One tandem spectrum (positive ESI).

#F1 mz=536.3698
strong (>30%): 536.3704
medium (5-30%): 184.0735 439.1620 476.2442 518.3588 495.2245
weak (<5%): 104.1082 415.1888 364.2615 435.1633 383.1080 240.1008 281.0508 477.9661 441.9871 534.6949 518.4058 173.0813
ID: Lipid: LPC 19:1 (C27H54NO7P, [M+H]+). The chain is known only by its carbons and double bonds. RT = 135 s.
Peaks:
m/z 173.0813 C8H13O4+
m/z 184.0735 C5H15NO4P+
m/z 240.1008 C8H19NO5P+
m/z 364.2615 C18H39NO4P+ loss of C9H16O3
m/z 518.3588 C27H53NO6P+ loss of H2O
m/z 536.3704 C27H55NO7P+ precursor

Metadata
Species named by the depositors: Homo sapiens/Rattus norvegicus
Study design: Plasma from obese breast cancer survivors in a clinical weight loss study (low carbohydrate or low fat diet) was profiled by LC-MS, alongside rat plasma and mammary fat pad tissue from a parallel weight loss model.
Method: QTOF positive mode
Study: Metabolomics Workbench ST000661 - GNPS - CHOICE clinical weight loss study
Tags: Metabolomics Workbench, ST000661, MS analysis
